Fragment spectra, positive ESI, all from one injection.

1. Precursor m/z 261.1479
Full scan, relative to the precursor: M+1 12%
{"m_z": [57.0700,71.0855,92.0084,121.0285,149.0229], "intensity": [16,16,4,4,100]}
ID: Ion formula C16H21O3+; adduct and structure open. Class: Benzene and substituted derivatives. Estimated probability 1.00. Eluted at 1098 s. CE 30.
Fragment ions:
- 57.0700 C4H9+
- 71.0855 C5H11+ (C11H10O3 lost)
- 149.0229 C8H5O3+ (C8H16 lost)

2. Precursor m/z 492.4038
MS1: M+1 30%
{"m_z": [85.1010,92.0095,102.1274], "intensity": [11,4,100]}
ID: Ion formula probably C30H54NO4+. Estimated probability 0.81. Eluted at 1098 s. CE 30.
Fragment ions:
- 85.1010 C6H13+

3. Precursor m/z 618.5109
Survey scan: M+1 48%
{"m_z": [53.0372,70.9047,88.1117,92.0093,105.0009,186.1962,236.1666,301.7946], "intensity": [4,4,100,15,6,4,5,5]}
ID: No confident match or formula. Eluted at 1100 s. CE 30.

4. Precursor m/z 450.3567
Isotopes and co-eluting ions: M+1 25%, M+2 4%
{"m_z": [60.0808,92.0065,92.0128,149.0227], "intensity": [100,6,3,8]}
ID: Ion formula C27H48NO4+; adduct and structure open. Estimated probability 0.97. Eluted at 1100 s. CE 30.
Fragment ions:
- 60.0808 C3H10N+
- 149.0227 C8H5O3+

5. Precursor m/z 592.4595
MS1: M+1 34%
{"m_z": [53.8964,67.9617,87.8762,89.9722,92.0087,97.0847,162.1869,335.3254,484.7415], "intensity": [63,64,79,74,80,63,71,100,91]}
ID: No confident match or formula. Eluted at 1101 s. CE 30.

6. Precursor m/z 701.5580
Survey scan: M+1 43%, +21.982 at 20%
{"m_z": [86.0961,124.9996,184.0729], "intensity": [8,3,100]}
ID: Level 3: SM 34:2;O2 | C39H77N2O6P | [M+H]+. Sum composition; the individual chains are not resolved. Eluted at 1101 s. CE 30.
Fragment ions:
- 86.0961 C5H12N+
- 184.0729 C5H15NO4P+

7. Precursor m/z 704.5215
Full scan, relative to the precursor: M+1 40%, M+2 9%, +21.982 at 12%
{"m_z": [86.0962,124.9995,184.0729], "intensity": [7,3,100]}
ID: PC 30:1, C38H74NO8P, [M+H]+; phosphatidylcholine by its class-specific fragments. Sum composition; the individual chains are not resolved. Eluted at 1102 s. CE 30.
Fragment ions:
- 86.0962 C5H12N+
- 184.0729 C5H15NO4P+

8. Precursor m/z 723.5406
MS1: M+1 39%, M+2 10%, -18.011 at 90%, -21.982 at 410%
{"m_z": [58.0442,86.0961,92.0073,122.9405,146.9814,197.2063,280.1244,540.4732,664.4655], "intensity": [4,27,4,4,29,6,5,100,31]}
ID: [M+Na]+ of SM 34:2;O2, C39H77N2O6P. Estimated probability 0.98. Eluted at 1102 s. CE 30.
Fragment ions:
- 86.0961 C5H12N+
- 146.9814 C2H5NaO4P+
- 540.4732 C34H63NNaO2+ (C5H14NO4P lost)
- 664.4655 C36H68NNaO6P+ (C3H9N lost)

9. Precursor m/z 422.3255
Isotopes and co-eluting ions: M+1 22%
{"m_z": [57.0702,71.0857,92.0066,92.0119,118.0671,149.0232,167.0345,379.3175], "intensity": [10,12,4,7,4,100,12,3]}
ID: Ion C25H44NO4+, likely [M+NH4]+ of C25H40O4; structure open. Estimated probability 0.94. Eluted at 1102 s. CE 30.
Fragment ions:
- 57.0702 C4H9+
- 71.0857 C5H11+
- 149.0232 C8H5O3+

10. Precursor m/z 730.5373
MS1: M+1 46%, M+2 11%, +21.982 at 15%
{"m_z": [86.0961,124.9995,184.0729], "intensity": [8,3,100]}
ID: Lipid: PC 32:2 (C40H76NO8P, [M+H]+). Sum composition; the individual chains are not resolved. Eluted at 1103 s. CE 30.
Fragment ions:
- 86.0961 C5H12N+
- 184.0729 C5H15NO4P+

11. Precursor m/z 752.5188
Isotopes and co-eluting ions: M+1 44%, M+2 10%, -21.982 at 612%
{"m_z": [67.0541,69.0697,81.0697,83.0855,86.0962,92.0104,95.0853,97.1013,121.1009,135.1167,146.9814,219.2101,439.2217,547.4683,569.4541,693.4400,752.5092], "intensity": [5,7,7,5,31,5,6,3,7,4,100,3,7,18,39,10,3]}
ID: Ion formula C40H76NNaO8P+; adduct and structure open. Estimated probability 0.93. Eluted at 1104 s. CE 30.
Fragment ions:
- 67.0541 C5H7+
- 69.0697 C5H9+
- 81.0697 C6H9+
- 83.0855 C6H11+
- 86.0962 C5H12N+
- 92.0104 C3H3NNaO+
- 95.0853 C7H11+
- 121.1009 C9H13+
- 135.1167 C10H15+
- 146.9814 C2H5NaO4P+
- 439.2217 C21H37NaO6P+
- 547.4683 C33H64NaO4+
- 752.5092 precursor

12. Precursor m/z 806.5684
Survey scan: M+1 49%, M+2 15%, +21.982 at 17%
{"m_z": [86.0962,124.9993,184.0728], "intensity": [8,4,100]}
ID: Fragments are those of a phosphatidylcholine. Mass fits PC 38:6, C46H80NO8P, as [M+H]+. Eluted at 1104 s. CE 30.
Fragment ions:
- 86.0962 C5H12N+
- 124.9993 C2H6O4P+
- 184.0728 C5H15NO4P+

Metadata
Species: Mus musculus
Mass spectrometer: Thermo Q Exactive Orbitrap
Time: 96 h
Dose: 100 uM
Material: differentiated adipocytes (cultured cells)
Genotype: wild type
Treatment: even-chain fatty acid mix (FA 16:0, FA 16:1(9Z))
Strain: 3T3-L1
Data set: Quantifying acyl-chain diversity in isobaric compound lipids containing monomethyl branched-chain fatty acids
